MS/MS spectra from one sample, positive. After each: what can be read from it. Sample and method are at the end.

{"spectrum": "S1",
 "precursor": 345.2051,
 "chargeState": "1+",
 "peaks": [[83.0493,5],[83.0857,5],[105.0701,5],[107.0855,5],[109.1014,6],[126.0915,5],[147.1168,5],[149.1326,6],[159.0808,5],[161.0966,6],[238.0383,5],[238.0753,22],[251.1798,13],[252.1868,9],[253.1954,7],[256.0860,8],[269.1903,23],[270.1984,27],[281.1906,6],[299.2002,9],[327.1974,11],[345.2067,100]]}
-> Ion formula C21H29O4+; adduct and structure open. It comes off at 3.6 min.
Peak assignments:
83.0493: C5H7O+
83.0857: C6H11+
105.0701: C8H9+
107.0855: C8H11+
109.1014: C8H13+
147.1168: C11H15+
149.1326: C11H17+
159.0808: C11H11O+
161.0966: C11H13O+
251.1798: C19H23+ (loss of C2H6O4)
252.1868: C19H24+•
253.1954: C19H25+ (loss of C2H4O4)
269.1903: C19H25O+ (loss of C2H4O3)
270.1984: C19H26O+•
281.1906: C20H25O+ (loss of CH2O2 + H2O)
299.2002: C20H27O2+ (loss of CH2O2)
345.2067: precursor
Ranked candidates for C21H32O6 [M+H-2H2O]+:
CC12CCC(O)CC1CCC1C2C(=O)CC2(C)C1CCC2(O)C(O)C(=O)O 0.10
other 0.90

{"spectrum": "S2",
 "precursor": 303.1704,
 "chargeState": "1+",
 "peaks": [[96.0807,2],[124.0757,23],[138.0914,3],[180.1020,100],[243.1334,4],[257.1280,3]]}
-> Tentative composition C17H23N2O3+. It comes off at 3.6 min.
Peak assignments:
124.0757: C7H10NO+
180.1020: C10H14NO2+

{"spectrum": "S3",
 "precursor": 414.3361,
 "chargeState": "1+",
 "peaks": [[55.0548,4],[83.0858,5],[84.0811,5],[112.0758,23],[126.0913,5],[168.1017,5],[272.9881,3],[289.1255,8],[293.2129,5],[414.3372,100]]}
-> Ion formula C27H44NO2+; adduct and structure open. Class: Steroids and steroid derivatives. It comes off at 3.7 min.
Peak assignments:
55.0548: C4H7+
83.0858: C6H11+
84.0811: C5H10N+
112.0758: C6H10NO+
126.0913: C7H12NO+
168.1017: C9H14NO2+
414.3372: precursor
Ranked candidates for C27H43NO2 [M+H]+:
CC(C)CCCC(C)C1CCC2C3CC(=O)C4=CNC(=O)CCC4(C)C3CCC12C 0.31
CC(C)CCCC(C)C1CCC2C3CC(=O)C4=CC(=NO)CCC4(C)C3CCC12C 0.19
CC(CC1CCN(C)C1=O)C1CCC2C3CC=C4CC(O)CCC4(C)C3CCC12C 0.10
CC(C)CCC1OC2CC3C4CCC5=CC(=O)CC(N)C5(C)C4CCC3(C)C2C1C 0.06
other 0.34

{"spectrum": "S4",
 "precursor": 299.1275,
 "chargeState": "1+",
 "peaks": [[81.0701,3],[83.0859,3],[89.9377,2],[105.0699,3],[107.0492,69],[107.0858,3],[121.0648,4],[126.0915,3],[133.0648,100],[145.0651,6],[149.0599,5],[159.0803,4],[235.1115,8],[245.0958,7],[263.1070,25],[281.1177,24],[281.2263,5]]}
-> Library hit: Enterolactone; C18H18O4; [M+H]+; O=C1OCC(Cc2cccc(O)c2)C1Cc1cccc(O)c1. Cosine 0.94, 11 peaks. It comes off at 3.8 min.
Peak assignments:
105.0699: C8H9+
107.0492: C7H7O+ (*Cc1cccc(O)c1)
121.0648: C8H9O+
133.0648: C9H9O+
145.0651: C10H9O+
149.0599: C9H9O2+
159.0803: C11H11O+
235.1115: C17H15O+ (loss of CH2O2 + H2O)
245.0958: C18H13O+ (loss of 3 H2O)
263.1070: C18H15O2+ (loss of 2 H2O)
281.1177: C18H17O3+ (loss of H2O)

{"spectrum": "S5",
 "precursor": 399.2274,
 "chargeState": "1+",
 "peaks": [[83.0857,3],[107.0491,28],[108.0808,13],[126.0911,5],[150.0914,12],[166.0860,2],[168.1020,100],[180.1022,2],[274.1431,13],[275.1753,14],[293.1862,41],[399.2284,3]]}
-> Likely formula C23H30N2O4 ([M+H]+, ion C23H31N2O4+). It comes off at 3.8 min.
Peak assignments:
107.0491: C7H7O+
108.0808: C7H10N+
126.0911: C7H12NO+
150.0914: C9H12NO+
168.1020: C9H14NO2+
274.1431: C16H20NO3+
275.1753: C16H23N2O2+
293.1862: C16H25N2O3+
399.2284: precursor

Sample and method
Sample origin: Homo sapiens
Acquired on: Q Exactive
Time: 14 days before diet
Clinical group: rheumatoid arthritis
Treatment: Rox diet
Material: feces
Data set: Pilot Data - Human Rheumatoid arthritis
